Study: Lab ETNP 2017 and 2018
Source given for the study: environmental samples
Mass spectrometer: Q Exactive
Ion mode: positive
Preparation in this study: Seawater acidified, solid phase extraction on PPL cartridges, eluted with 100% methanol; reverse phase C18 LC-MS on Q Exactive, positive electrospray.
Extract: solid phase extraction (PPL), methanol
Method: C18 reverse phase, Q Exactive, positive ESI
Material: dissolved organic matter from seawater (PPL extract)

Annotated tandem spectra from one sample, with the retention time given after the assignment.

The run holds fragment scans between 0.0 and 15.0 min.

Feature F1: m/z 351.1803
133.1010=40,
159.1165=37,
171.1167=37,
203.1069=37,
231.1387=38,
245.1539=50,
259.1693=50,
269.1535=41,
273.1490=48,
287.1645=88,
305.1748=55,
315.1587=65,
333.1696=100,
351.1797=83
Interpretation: Ion C19H27O6+, likely [M+H]+ of C19H26O6; structure open. Eluted at 7.6 min.
Fragment ions: 133.1010 = C10H13+; 159.1165 = C12H15+; 171.1167 = C13H15+; 203.1069 = C13H15O2+; 231.1387 = C15H19O2+; 245.1539 = C16H21O2+; 259.1693 = C17H23O2+ (loss of C2H4O4); 269.1535 = C18H21O2+ (loss of CH6O4); 273.1490 = C17H21O3+ (loss of C2H6O3); 287.1645 = C18H23O3+ (loss of CH2O2 + H2O); 305.1748 = C18H25O4+ (loss of CH2O2); 315.1587 = C19H23O4+ (loss of 2 H2O); 333.1696 = C19H25O5+ (loss of H2O); 351.1797 = C19H27O6+ (precursor)

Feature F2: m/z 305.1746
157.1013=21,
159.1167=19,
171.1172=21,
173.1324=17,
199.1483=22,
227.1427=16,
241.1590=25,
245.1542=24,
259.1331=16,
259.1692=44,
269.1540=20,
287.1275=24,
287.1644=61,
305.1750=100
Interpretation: The ion is C18H25O4+. Eluted at 7.6 min.
Fragment ions: 157.1013 = C12H13+; 159.1167 = C12H15+; 171.1172 = C13H15+; 173.1324 = C13H17+; 199.1483 = C15H19+; 227.1427 = C16H19O+ (loss of C2H6O3); 241.1590 = C17H21O+ (loss of CH2O2 + H2O); 245.1542 = C16H21O2+ (loss of C2H4O2); 259.1331 = C16H19O3+ (loss of C2H6O); 259.1692 = C17H23O2+ (loss of CH2O2); 269.1540 = C18H21O2+ (loss of 2 H2O); 287.1644 = C18H23O3+ (loss of H2O); 305.1750 = C18H25O4+ (precursor)

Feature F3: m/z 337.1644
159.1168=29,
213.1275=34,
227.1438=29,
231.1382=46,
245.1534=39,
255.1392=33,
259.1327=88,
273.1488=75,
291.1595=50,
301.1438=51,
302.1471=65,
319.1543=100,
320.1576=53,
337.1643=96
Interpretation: Ion C18H25O6+, likely [M+H]+ of C18H24O6; structure open. Eluted at 7.1 min.
Fragment ions: 159.1168 = C12H15+; 213.1275 = C15H17O+; 227.1438 = C16H19O+; 231.1382 = C15H19O2+; 245.1534 = C16H21O2+ (loss of C2H4O4); 259.1327 = C16H19O3+ (loss of C2H6O3); 273.1488 = C17H21O3+ (loss of CH2O2 + H2O); 291.1595 = C17H23O4+ (loss of CH2O2); 301.1438 = C18H21O4+ (loss of 2 H2O); 319.1543 = C18H23O5+ (loss of H2O); 337.1643 = C18H25O6+ (precursor)

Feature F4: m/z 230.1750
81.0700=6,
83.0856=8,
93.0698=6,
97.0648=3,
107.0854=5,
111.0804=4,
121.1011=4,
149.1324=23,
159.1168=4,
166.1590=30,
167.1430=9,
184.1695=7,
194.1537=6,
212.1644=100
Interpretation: Ion C12H24NO3+, likely [M+H]+ of C12H23NO3; structure open. Likely class: Fatty Acyls. Eluted at 6.7 min.
Fragment ions: 81.0700 = C6H9+; 83.0856 = C6H11+; 93.0698 = C7H9+; 107.0854 = C8H11+; 121.1011 = C9H13+; 149.1324 = C11H17+ (loss of CH7NO3); 166.1590 = C11H20N+ (loss of CH2O2 + H2O); 167.1430 = C11H19O+ (loss of CH5NO2); 184.1695 = C11H22NO+ (loss of CH2O2); 194.1537 = C12H20NO+ (loss of 2 H2O); 212.1644 = C12H22NO2+ (loss of H2O)
Possible structures for C12H23NO3 [M+H]+ (probability): 12-amino-12-oxododecanoic acid, NC(=O)CCCCCCCCCCC(=O)O (in silico) (0.21); none of these (0.79)

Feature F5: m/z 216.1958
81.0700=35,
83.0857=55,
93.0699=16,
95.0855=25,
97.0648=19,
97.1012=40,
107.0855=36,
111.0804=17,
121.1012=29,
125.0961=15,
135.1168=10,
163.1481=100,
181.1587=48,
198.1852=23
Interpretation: The ion is C12H26NO2+. Eluted at 6.8 min.
Fragment ions: 81.0700 = C6H9+; 83.0857 = C6H11+; 93.0699 = C7H9+; 95.0855 = C7H11+; 97.0648 = C6H9O+; 97.1012 = C7H13+; 107.0855 = C8H11+; 111.0804 = C7H11O+; 121.1012 = C9H13+ (loss of C3H13NO2); 135.1168 = C10H15+ (loss of C2H11NO2); 163.1481 = C12H19+ (loss of 2 H2O + NH3); 181.1587 = C12H21O+ (loss of H2O + NH3); 198.1852 = C12H24NO+ (loss of H2O)

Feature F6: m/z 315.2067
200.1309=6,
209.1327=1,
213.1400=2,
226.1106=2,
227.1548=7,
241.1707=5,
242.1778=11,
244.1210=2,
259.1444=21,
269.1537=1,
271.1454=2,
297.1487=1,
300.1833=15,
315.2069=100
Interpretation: The ion is C19H27N2O2+. Eluted at 7.3 min.
Fragment ions: 200.1309 = C13H16N2+•; 227.1548 = C15H19N2+ (loss of C4H8O2); 241.1707 = C16H21N2+ (loss of C3H6O2); 242.1778 = C16H22N2+•; 244.1210 = C14H16N2O2+•; 259.1444 = C15H19N2O2+ (loss of C4H8); 269.1537 = C18H21O2+ (loss of CH6N2); 300.1833 = C18H24N2O2+•; 315.2069 = C19H27N2O2+ (precursor)

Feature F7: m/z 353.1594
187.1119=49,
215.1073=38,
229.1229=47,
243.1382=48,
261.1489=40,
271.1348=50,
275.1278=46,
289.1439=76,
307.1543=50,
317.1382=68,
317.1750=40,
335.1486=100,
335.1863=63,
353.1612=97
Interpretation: Ion C18H25O7+, likely [M+H]+ of C18H24O7; structure open. Eluted at 6.6 min.
Fragment ions: 187.1119 = C13H15O+; 215.1073 = C14H15O2+; 229.1229 = C15H17O2+; 243.1382 = C16H19O2+; 261.1489 = C16H21O3+ (loss of C2H4O4); 275.1278 = C16H19O4+ (loss of C2H6O3); 289.1439 = C17H21O4+ (loss of CH2O2 + H2O); 307.1543 = C17H23O5+ (loss of CH2O2); 317.1382 = C18H21O5+ (loss of 2 H2O); 335.1486 = C18H23O6+ (loss of H2O); 353.1612 = C18H25O7+ (precursor)
Possible structures for C18H24O7 [M+H]+ (probability): CC1C(=O)OC2CC34C5CC(C(C)(C)C)C3C(O)OC4(C(=O)O5)C21O (0.07); CC1C2OC3=C(C(=O)OC3(C)O)C(=O)C1(C)C1CCCCC1(O)C2O (0.03); none of these (0.90)

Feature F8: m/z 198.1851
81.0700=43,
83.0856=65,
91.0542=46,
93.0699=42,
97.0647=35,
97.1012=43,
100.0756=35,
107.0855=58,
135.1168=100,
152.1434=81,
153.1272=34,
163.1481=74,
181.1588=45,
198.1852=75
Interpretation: Ion C12H24NO+, likely [M+H]+ of C12H23NO; structure open. Eluted at 7.4 min.
Fragment ions: 81.0700 = C6H9+; 83.0856 = C6H11+; 91.0542 = C7H7+; 93.0699 = C7H9+; 97.0647 = C6H9O+; 97.1012 = C7H13+; 100.0756 = C5H10NO+ (loss of C7H14); 107.0855 = C8H11+ (loss of C4H13NO); 135.1168 = C10H15+ (loss of C2H9NO); 152.1434 = C10H18N+ (loss of C2H6O); 153.1272 = C10H17O+ (loss of C2H7N); 163.1481 = C12H19+ (loss of H2O + NH3); 181.1588 = C12H21O+ (loss of NH3); 198.1852 = C12H24NO+ (precursor)

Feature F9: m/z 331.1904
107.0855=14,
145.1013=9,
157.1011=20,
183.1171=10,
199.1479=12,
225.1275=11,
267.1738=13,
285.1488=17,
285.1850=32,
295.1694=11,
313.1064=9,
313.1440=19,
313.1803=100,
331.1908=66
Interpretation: The ion is C20H27O4+. Eluted at 7.2 min.
Fragment ions: 107.0855 = C8H11+; 145.1013 = C11H13+; 157.1011 = C12H13+; 183.1171 = C14H15+; 199.1479 = C15H19+; 225.1275 = C16H17O+; 267.1738 = C19H23O+ (loss of CH2O2 + H2O); 285.1488 = C18H21O3+ (loss of C2H6O); 285.1850 = C19H25O2+ (loss of CH2O2); 295.1694 = C20H23O2+ (loss of 2 H2O); 313.1803 = C20H25O3+ (loss of H2O); 331.1908 = C20H27O4+ (precursor)

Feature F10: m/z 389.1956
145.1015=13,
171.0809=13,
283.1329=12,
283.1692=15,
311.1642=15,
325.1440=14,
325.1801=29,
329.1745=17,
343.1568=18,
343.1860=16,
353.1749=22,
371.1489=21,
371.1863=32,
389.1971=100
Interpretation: The ion is C22H29O6+. Eluted at 6.8 min.
Fragment ions: 145.1015 = C11H13+; 171.0809 = C12H11O+; 283.1329 = C18H19O3+; 283.1692 = C19H23O2+; 311.1642 = C20H23O3+ (loss of C2H6O3); 325.1440 = C20H21O4+ (loss of C2H8O2); 325.1801 = C21H25O3+ (loss of CH2O2 + H2O); 329.1745 = C20H25O4+ (loss of C2H4O2); 353.1749 = C22H25O4+ (loss of 2 H2O); 371.1863 = C22H27O5+ (loss of H2O); 389.1971 = C22H29O6+ (precursor)

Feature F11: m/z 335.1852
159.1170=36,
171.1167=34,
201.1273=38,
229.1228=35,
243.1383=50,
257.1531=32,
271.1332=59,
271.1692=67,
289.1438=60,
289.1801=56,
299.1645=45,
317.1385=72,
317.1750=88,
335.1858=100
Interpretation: The ion is C19H27O5+. Eluted at 7.0 min.
Fragment ions: 159.1170 = C12H15+; 171.1167 = C13H15+; 201.1273 = C14H17O+; 229.1228 = C15H17O2+; 243.1383 = C16H19O2+ (loss of C3H8O3); 257.1531 = C17H21O2+ (loss of C2H6O3); 271.1332 = C17H19O3+ (loss of C2H8O2); 271.1692 = C18H23O2+ (loss of CH2O2 + H2O); 289.1438 = C17H21O4+ (loss of C2H6O); 289.1801 = C18H25O3+ (loss of CH2O2); 299.1645 = C19H23O3+ (loss of 2 H2O); 317.1750 = C19H25O4+ (loss of H2O); 335.1858 = C19H27O5+ (precursor)

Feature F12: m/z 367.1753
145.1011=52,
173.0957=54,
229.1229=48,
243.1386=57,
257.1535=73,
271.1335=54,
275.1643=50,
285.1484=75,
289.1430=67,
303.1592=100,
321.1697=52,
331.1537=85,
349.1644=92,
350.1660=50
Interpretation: Ion C19H27O7+, likely [M+H]+ of C19H26O7; structure open. Eluted at 6.7 min.
Fragment ions: 145.1011 = C11H13+; 173.0957 = C12H13O+; 229.1229 = C15H17O2+; 243.1386 = C16H19O2+; 257.1535 = C17H21O2+; 271.1335 = C17H19O3+ (loss of C2H8O4); 275.1643 = C17H23O3+ (loss of C2H4O4); 285.1484 = C18H21O3+ (loss of CH6O4); 289.1430 = C17H21O4+ (loss of C2H6O3); 303.1592 = C18H23O4+ (loss of CH2O2 + H2O); 321.1697 = C18H25O5+ (loss of CH2O2); 331.1537 = C19H23O5+ (loss of 2 H2O); 349.1644 = C19H25O6+ (loss of H2O)

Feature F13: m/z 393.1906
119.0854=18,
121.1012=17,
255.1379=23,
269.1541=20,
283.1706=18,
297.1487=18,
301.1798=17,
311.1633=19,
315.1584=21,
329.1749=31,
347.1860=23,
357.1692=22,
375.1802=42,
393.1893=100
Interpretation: Ion C21H29O7+, likely [M+H]+ of C21H28O7; structure open. Likely class: Prenol lipids. Eluted at 7.4 min.
Fragment ions: 119.0854 = C9H11+; 121.1012 = C9H13+; 255.1379 = C17H19O2+; 269.1541 = C18H21O2+; 297.1487 = C19H21O3+ (loss of C2H8O4); 301.1798 = C19H25O3+ (loss of C2H4O4); 311.1633 = C20H23O3+ (loss of CH6O4); 315.1584 = C19H23O4+ (loss of C2H6O3); 329.1749 = C20H25O4+ (loss of CH2O2 + H2O); 347.1860 = C20H27O5+ (loss of CH2O2); 357.1692 = C21H25O5+ (loss of 2 H2O); 375.1802 = C21H27O6+ (loss of H2O); 393.1893 = C21H29O7+ (precursor)

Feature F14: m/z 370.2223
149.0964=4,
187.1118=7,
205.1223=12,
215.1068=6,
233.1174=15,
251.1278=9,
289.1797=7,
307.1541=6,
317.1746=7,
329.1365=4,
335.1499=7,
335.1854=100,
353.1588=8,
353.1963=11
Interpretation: Ion C19H32NO6+, likely [M+NH4]+ of C19H28O6; structure open. Eluted at 7.4 min.
Fragment ions: 149.0964 = C10H13O+; 187.1118 = C13H15O+; 205.1223 = C13H17O2+; 251.1278 = C14H19O4+; 289.1797 = C18H25O3+ (loss of CH7NO3); 307.1541 = C17H23O5+ (loss of C2H9NO); 317.1746 = C19H25O4+ (loss of 2 H2O + NH3); 335.1854 = C19H27O5+ (loss of H2O + NH3); 353.1963 = C19H29O6+ (loss of NH3)

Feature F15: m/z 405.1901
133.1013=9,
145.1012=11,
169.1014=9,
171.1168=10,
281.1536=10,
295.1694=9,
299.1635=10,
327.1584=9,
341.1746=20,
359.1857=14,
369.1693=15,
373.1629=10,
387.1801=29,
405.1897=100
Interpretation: Ion C22H29O7+, likely [M+H]+ of C22H28O7; structure open. Eluted at 7.4 min.
Fragment ions: 133.1013 = C10H13+; 145.1012 = C11H13+; 169.1014 = C13H13+; 171.1168 = C13H15+; 281.1536 = C19H21O2+; 295.1694 = C20H23O2+; 299.1635 = C19H23O3+; 327.1584 = C20H23O4+ (loss of C2H6O3); 341.1746 = C21H25O4+ (loss of CH2O2 + H2O); 359.1857 = C21H27O5+ (loss of CH2O2); 369.1693 = C22H25O5+ (loss of 2 H2O); 387.1801 = C22H27O6+ (loss of H2O); 405.1897 = C22H29O7+ (precursor)

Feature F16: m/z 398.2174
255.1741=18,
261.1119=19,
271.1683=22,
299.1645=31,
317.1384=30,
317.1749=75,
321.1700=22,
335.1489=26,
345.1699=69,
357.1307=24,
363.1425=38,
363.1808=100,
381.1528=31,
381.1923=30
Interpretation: Ion C20H32NO7+, likely [M+NH4]+ of C20H28O7; structure open. Eluted at 6.6 min.
Fragment ions: 255.1741 = C18H23O+; 299.1645 = C19H23O3+ (loss of CH9NO4); 317.1384 = C18H21O5+ (loss of C2H11NO2); 317.1749 = C19H25O4+ (loss of CH7NO3); 321.1700 = C18H25O5+ (loss of C2H7NO2); 335.1489 = C18H23O6+ (loss of C2H9NO); 345.1699 = C20H25O5+ (loss of 2 H2O + NH3); 363.1808 = C20H27O6+ (loss of H2O + NH3); 381.1923 = C20H29O7+ (loss of NH3)

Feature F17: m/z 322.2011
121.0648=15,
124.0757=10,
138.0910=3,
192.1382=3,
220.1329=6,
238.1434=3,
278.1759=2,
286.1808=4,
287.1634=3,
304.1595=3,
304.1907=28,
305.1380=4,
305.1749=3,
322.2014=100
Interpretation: The ion is C18H28NO4+. Eluted at 7.1 min.
Fragment ions: 121.0648 = C8H9O+; 124.0757 = C7H10NO+; 138.0910 = C8H12NO+; 192.1382 = C12H18NO+; 220.1329 = C13H18NO2+; 238.1434 = C13H20NO3+ (loss of C5H8O); 278.1759 = C16H24NO3+ (loss of C2H4O); 286.1808 = C18H24NO2+ (loss of 2 H2O); 287.1634 = C18H23O3+ (loss of H2O + NH3); 304.1907 = C18H26NO3+ (loss of H2O); 305.1749 = C18H25O4+ (loss of NH3); 322.2014 = C18H28NO4+ (precursor)

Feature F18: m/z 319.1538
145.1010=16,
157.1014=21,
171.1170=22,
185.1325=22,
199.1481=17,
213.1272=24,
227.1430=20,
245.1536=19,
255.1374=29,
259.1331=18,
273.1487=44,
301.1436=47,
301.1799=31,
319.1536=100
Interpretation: The ion is C18H23O5+. Eluted at 6.7 min.
Fragment ions: 145.1010 = C11H13+; 157.1014 = C12H13+; 171.1170 = C13H15+; 185.1325 = C14H17+; 199.1481 = C15H19+; 213.1272 = C15H17O+; 227.1430 = C16H19O+ (loss of C2H4O4); 245.1536 = C16H21O2+ (loss of C2H2O3); 255.1374 = C17H19O2+ (loss of CH2O2 + H2O); 259.1331 = C16H19O3+ (loss of C2H4O2); 273.1487 = C17H21O3+ (loss of CH2O2); 301.1436 = C18H21O4+ (loss of H2O); 319.1536 = C18H23O5+ (precursor)

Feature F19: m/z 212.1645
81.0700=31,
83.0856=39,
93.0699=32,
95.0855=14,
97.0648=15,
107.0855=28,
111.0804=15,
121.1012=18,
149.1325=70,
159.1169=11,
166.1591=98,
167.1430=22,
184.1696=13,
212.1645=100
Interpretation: The ion is C12H22NO2+. Eluted at 6.6 min.
Fragment ions: 81.0700 = C6H9+; 83.0856 = C6H11+; 93.0699 = C7H9+; 95.0855 = C7H11+; 97.0648 = C6H9O+; 107.0855 = C8H11+; 111.0804 = C7H11O+; 121.1012 = C9H13+ (loss of C3H9NO2); 149.1325 = C11H17+ (loss of CH5NO2); 159.1169 = C12H15+ (loss of 2 H2O + NH3); 166.1591 = C11H20N+ (loss of CH2O2); 167.1430 = C11H19O+ (loss of CH3NO); 184.1696 = C11H22NO+ (loss of CO); 212.1645 = C12H22NO2+ (precursor)

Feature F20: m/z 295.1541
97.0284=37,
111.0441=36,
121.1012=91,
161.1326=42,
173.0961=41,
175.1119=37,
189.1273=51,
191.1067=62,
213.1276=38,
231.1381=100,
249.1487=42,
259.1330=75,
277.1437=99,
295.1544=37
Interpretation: Ion C16H23O5+, likely [M+H]+ of C16H22O5; structure open. Eluted at 6.9 min.
Fragment ions: 97.0284 = C5H5O2+; 111.0441 = C6H7O2+; 121.1012 = C9H13+; 161.1326 = C12H17+; 173.0961 = C12H13O+; 175.1119 = C12H15O+; 189.1273 = C13H17O+; 191.1067 = C12H15O2+; 213.1276 = C15H17O+ (loss of CH6O4); 231.1381 = C15H19O2+ (loss of CH2O2 + H2O); 249.1487 = C15H21O3+ (loss of CH2O2); 259.1330 = C16H19O3+ (loss of 2 H2O); 277.1437 = C16H21O4+ (loss of H2O); 295.1544 = C16H23O5+ (precursor)

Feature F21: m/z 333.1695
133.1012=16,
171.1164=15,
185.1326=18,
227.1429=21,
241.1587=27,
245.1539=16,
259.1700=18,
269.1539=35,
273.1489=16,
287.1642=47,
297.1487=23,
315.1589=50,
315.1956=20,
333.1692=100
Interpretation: The ion is C19H25O5+. Eluted at 7.4 min.
Fragment ions: 133.1012 = C10H13+; 171.1164 = C13H15+; 185.1326 = C14H17+; 227.1429 = C16H19O+; 241.1587 = C17H21O+ (loss of C2H4O4); 245.1539 = C16H21O2+ (loss of C3H4O3); 259.1700 = C17H23O2+ (loss of C2H2O3); 269.1539 = C18H21O2+ (loss of CH2O2 + H2O); 273.1489 = C17H21O3+ (loss of C2H4O2); 287.1642 = C18H23O3+ (loss of CH2O2); 297.1487 = C19H21O3+ (loss of 2 H2O); 315.1589 = C19H23O4+ (loss of H2O); 333.1692 = C19H25O5+ (precursor)

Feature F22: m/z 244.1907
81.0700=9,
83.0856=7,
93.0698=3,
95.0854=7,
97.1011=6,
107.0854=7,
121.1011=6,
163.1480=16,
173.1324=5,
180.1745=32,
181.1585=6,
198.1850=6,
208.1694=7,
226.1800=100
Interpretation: Ion C13H26NO3+, likely [M+H]+ of C13H25NO3; structure open. Likely class: Fatty Acyls. Eluted at 7.4 min.
Fragment ions: 81.0700 = C6H9+; 83.0856 = C6H11+; 95.0854 = C7H11+; 97.1011 = C7H13+; 107.0854 = C8H11+; 121.1011 = C9H13+; 163.1480 = C12H19+ (loss of CH7NO3); 173.1324 = C13H17+ (loss of H9NO3); 180.1745 = C12H22N+ (loss of CH2O2 + H2O); 181.1585 = C12H21O+ (loss of CH5NO2); 198.1850 = C12H24NO+ (loss of CH2O2); 208.1694 = C13H22NO+ (loss of 2 H2O); 226.1800 = C13H24NO2+ (loss of H2O)
Possible structures for C13H25NO3 [M+H]+ (probability): 13-amino-13-oxotridecanoic acid, NC(=O)CCCCCCCCCCCC(=O)O (in silico) (0.21); none of these (0.79)

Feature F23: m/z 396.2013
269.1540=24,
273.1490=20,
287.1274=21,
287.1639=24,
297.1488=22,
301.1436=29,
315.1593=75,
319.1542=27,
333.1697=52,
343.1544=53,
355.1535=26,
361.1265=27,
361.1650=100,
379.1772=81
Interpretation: Ion C20H30NO7+, likely [M+NH4]+ of C20H26O7; structure open. Eluted at 6.6 min.
Fragment ions: 269.1540 = C18H21O2+; 273.1490 = C17H21O3+; 287.1274 = C17H19O4+; 287.1639 = C18H23O3+; 297.1488 = C19H21O3+ (loss of CH9NO4); 301.1436 = C18H21O4+ (loss of C2H9NO3); 315.1593 = C19H23O4+ (loss of CH7NO3); 319.1542 = C18H23O5+ (loss of C2H7NO2); 333.1697 = C19H25O5+ (loss of CH5NO2); 343.1544 = C20H23O5+ (loss of 2 H2O + NH3); 361.1650 = C20H25O6+ (loss of H2O + NH3)

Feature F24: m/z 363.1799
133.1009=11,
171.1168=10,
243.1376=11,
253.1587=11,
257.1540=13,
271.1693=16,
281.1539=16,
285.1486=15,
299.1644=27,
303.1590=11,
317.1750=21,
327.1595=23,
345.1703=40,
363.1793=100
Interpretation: Ion C20H27O6+, likely [M+H]+ of C20H26O6; structure open. Eluted at 7.2 min.
Fragment ions: 133.1009 = C10H13+; 171.1168 = C13H15+; 243.1376 = C16H19O2+; 253.1587 = C18H21O+; 257.1540 = C17H21O2+; 271.1693 = C18H23O2+ (loss of C2H4O4); 281.1539 = C19H21O2+ (loss of CH6O4); 285.1486 = C18H21O3+ (loss of C2H6O3); 299.1644 = C19H23O3+ (loss of CH2O2 + H2O); 303.1590 = C18H23O4+ (loss of C2H4O2); 317.1750 = C19H25O4+ (loss of CH2O2); 327.1595 = C20H23O4+ (loss of 2 H2O); 345.1703 = C20H25O5+ (loss of H2O); 363.1793 = C20H27O6+ (precursor)

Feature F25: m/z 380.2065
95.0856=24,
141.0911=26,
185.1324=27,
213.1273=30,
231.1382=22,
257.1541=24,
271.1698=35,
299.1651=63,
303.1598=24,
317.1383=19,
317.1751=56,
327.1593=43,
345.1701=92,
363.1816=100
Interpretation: Ion C20H30NO6+, likely [M+NH4]+ of C20H26O6; structure open. Eluted at 7.2 min.
Fragment ions: 95.0856 = C7H11+; 141.0911 = C8H13O2+; 185.1324 = C14H17+; 213.1273 = C15H17O+; 231.1382 = C15H19O2+; 257.1541 = C17H21O2+; 271.1698 = C18H23O2+; 299.1651 = C19H23O3+ (loss of CH7NO3); 303.1598 = C18H23O4+ (loss of C2H7NO2); 317.1383 = C18H21O5+ (loss of C2H9NO); 317.1751 = C19H25O4+ (loss of CH5NO2); 327.1593 = C20H23O4+ (loss of 2 H2O + NH3); 345.1701 = C20H25O5+ (loss of H2O + NH3); 363.1816 = C20H27O6+ (loss of NH3)

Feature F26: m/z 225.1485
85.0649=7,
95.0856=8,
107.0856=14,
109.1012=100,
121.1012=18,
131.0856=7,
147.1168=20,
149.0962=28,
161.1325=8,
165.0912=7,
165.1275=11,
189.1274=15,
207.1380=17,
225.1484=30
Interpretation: Ion C13H21O3+, likely [M+H]+ of C13H20O3; structure open. Eluted at 7.1 min.
Fragment ions: 85.0649 = C5H9O+; 95.0856 = C7H11+; 107.0856 = C8H11+; 109.1012 = C8H13+; 121.1012 = C9H13+; 131.0856 = C10H11+ (loss of C3H10O3); 147.1168 = C11H15+ (loss of C2H6O3); 149.0962 = C10H13O+ (loss of C3H8O2); 161.1325 = C12H17+ (loss of CH2O2 + H2O); 165.0912 = C10H13O2+ (loss of C3H8O); 165.1275 = C11H17O+ (loss of C2H4O2); 189.1274 = C13H17O+ (loss of 2 H2O); 207.1380 = C13H19O2+ (loss of H2O); 225.1484 = C13H21O3+ (precursor)

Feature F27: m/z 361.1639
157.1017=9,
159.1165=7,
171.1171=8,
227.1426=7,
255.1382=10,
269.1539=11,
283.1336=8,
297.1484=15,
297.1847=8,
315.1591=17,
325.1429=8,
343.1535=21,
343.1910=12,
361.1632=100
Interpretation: The ion is C20H25O6+. Eluted at 7.2 min.
Fragment ions: 157.1017 = C12H13+; 159.1165 = C12H15+; 171.1171 = C13H15+; 227.1426 = C16H19O+; 255.1382 = C17H19O2+; 269.1539 = C18H21O2+ (loss of C2H4O4); 283.1336 = C18H19O3+ (loss of C2H6O3); 297.1484 = C19H21O3+ (loss of CH2O2 + H2O); 315.1591 = C19H23O4+ (loss of CH2O2); 325.1429 = C20H21O4+ (loss of 2 H2O); 343.1535 = C20H23O5+ (loss of H2O); 361.1632 = C20H25O6+ (precursor)

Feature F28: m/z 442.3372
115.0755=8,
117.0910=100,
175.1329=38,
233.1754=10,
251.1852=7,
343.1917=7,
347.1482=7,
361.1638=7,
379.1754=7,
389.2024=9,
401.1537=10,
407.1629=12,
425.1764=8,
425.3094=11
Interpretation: The ion is C21H48NO8+. Another ion of the same compound would help confirm this. Eluted at 7.1 min.
Fragment ions: 115.0755 = C6H11O2+; 117.0910 = C6H13O2+; 175.1329 = C9H19O3+; 233.1754 = C12H25O4+; 251.1852 = C12H27O5+

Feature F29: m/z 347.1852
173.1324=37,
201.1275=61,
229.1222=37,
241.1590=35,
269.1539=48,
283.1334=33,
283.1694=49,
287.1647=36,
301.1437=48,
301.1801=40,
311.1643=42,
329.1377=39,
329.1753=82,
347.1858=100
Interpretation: The ion is C20H27O5+. Eluted at 6.8 min.
Fragment ions: 173.1324 = C13H17+; 201.1275 = C14H17O+; 229.1222 = C15H17O2+; 241.1590 = C17H21O+; 269.1539 = C18H21O2+ (loss of C2H6O3); 283.1334 = C18H19O3+ (loss of C2H8O2); 283.1694 = C19H23O2+ (loss of CH2O2 + H2O); 287.1647 = C18H23O3+ (loss of C2H4O2); 301.1437 = C18H21O4+ (loss of C2H6O); 301.1801 = C19H25O3+ (loss of CH2O2); 311.1643 = C20H23O3+ (loss of 2 H2O); 329.1753 = C20H25O4+ (loss of H2O); 347.1858 = C20H27O5+ (precursor)
